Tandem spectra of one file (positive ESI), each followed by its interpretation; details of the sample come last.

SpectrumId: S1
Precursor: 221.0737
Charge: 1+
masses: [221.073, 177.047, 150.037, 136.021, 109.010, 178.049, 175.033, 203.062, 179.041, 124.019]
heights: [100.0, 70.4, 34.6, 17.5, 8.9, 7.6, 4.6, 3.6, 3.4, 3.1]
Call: [M+H]+ of 2-(4-Morpholinyl)benzothiazole (C11H12N2OS); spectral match. c1ccc2sc(N3CCOCC3)nc2c1. Retention time: 281 s.
Assigned peaks: 136.021 C7H6NS+ (piece *c1nc2ccccc2s1) | 150.037 C8H8NS+ (loss of C3H5NO) | 175.033 C9H7N2S+ (loss of C2H6O) | 177.047 C9H9N2S+ (loss of C2H4O) | 203.062 C11H11N2S+ (loss of H2O) | 221.073 precursor

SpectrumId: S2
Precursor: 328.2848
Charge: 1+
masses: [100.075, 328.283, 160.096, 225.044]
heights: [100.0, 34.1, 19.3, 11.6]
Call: The ion is C19H38NO3+. Retention time: 397 s.
Assigned peaks: 100.075 C5H10NO+ | 160.096 C7H14NO3+ | 328.283 precursor

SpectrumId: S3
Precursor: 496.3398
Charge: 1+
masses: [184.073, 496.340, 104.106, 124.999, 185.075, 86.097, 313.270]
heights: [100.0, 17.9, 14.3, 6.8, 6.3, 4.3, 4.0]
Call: [M+H]+ of LPC 16:0, C24H50NO7P (rule-based lipid annotation). Retention time: 421 s.
Assigned peaks: 86.097 C5H12N+ | 104.106 C5H14NO+ | 124.999 C2H6O4P+ | 184.073 C5H15NO4P+ | 313.270 C19H37O3+ | 496.340 precursor

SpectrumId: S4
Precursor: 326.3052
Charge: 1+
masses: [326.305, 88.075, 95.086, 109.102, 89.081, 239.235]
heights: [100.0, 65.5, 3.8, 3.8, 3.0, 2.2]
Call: The ion is C20H40NO2+. Retention time: 537 s.
Assigned peaks: 88.075 C4H10NO+ | 95.086 C7H11+ | 109.102 C8H13+ | 326.305 precursor
Structure candidates for C20H39NO2 [M+H]+, most likely first: 1-morpholin-4-ylhexadecan-1-one, CCCCCCCCCCCCCCCC(=O)N1CCOCC1 (0.11) | none of these (0.89)

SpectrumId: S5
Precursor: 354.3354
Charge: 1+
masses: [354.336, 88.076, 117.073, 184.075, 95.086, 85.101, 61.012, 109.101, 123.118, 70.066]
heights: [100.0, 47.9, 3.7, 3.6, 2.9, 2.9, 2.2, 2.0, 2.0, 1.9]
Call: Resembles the [M+H]+ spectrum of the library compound (CCCCCCCCCCCCCCCCCC(=O)NC(C)C(=O)O, m/z 356.3159); the precursor differs by +CH2 -O. Likely C22H43NO2, observed as [M+H]+. The formula is firmer than the structure. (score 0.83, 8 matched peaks). Retention time: 576 s.
Assigned peaks: 85.101 C6H13+ | 88.076 C4H10NO+ | 95.086 C7H11+ | 109.101 C8H13+ | 123.118 C9H15+ | 354.336 precursor

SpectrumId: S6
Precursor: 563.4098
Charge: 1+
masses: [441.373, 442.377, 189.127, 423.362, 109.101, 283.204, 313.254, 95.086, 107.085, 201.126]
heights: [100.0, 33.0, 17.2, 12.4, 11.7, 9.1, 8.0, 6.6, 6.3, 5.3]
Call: The ion is C37H55O4+. Retention time: 578 s.
Assigned peaks: 95.086 C7H11+ | 107.085 C8H11+ | 109.101 C8H13+ | 189.127 C13H17O+ | 201.126 C14H17O+ | 283.204 C20H27O+ | 423.362 C30H47O+ | 441.373 C30H49O2+

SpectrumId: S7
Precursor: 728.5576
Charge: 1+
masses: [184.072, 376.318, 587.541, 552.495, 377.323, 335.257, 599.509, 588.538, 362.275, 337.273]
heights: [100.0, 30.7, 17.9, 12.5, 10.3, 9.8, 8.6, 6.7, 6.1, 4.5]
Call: Tentative composition C41H79NO7P+. Class: Glycerophospholipids. Retention time: 579 s.
Assigned peaks: 184.072 C5H15NO4P+ | 335.257 C21H35O3+ | 337.273 C21H37O3+ | 376.318 C24H42NO2+ | 552.495 C34H66NO4+ | 587.541 C39H71O3+

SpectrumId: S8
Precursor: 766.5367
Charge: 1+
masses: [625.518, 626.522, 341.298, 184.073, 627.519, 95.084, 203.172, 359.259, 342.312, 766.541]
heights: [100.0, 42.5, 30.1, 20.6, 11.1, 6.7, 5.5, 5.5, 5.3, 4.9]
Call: The ion is C43H77NO8P+. Retention time: 582 s.
Assigned peaks: 95.084 C7H11+ | 184.073 C5H15NO4P+ | 342.312 C24H40N+ | 625.518 C41H69O4+ | 766.541 precursor

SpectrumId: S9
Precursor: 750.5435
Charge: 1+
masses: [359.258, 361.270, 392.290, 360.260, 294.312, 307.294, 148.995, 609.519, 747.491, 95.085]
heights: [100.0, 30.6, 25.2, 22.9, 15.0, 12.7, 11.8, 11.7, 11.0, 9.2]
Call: The ion is C43H77NO7P+. Retention time: 612 s.
Assigned peaks: 95.085 C7H11+ | 294.312 C20H40N+ | 359.258 C23H35O3+ | 361.270 C23H37O3+

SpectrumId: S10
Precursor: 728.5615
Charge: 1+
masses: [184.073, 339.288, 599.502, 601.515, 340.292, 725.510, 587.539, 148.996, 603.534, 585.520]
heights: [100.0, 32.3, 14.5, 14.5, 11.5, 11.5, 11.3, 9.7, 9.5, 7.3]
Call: The ion is C41H79NO7P+. Retention time: 615 s.
Assigned peaks: 184.073 C5H15NO4P+ | 339.288 C21H39O3+ | 585.520 C39H69O3+ | 587.539 C39H71O3+ | 599.502 C39H67O4+ | 601.515 C39H69O4+ | 603.534 C39H71O4+

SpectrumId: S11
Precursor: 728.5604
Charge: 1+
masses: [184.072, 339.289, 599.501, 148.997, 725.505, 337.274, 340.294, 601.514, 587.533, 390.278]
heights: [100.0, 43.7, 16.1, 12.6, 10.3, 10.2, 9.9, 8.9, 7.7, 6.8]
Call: The ion is C41H79NO7P+. Class: Glycerophospholipids. Retention time: 616 s.
Assigned peaks: 184.072 C5H15NO4P+ | 337.274 C21H37O3+ | 339.289 C21H39O3+ | 599.501 C39H67O4+

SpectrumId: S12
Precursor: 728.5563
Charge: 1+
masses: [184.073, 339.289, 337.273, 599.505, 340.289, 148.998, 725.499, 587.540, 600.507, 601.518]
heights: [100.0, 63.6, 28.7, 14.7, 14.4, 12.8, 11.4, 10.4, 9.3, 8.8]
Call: The ion is C41H79NO7P+. Class: Glycerophospholipids. Retention time: 624 s.
Assigned peaks: 148.998 C4H6O4P+ | 184.073 C5H15NO4P+ | 337.273 C21H37O3+ | 339.289 C21H39O3+ | 587.540 C39H71O3+ | 599.505 C39H67O4+ | 600.507 C35H71NO4P+ | 601.518 C39H69O4+

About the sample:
Source given for the study: food metagenome
Mass spectrometer: maXis
Preparation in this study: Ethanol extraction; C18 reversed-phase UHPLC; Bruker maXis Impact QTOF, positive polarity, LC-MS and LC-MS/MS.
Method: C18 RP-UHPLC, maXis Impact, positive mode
Extract: ethanol
Food: Tupiro
Material: food
Setting: Amazon food
Title: UrbanizationGradient Foods
Repository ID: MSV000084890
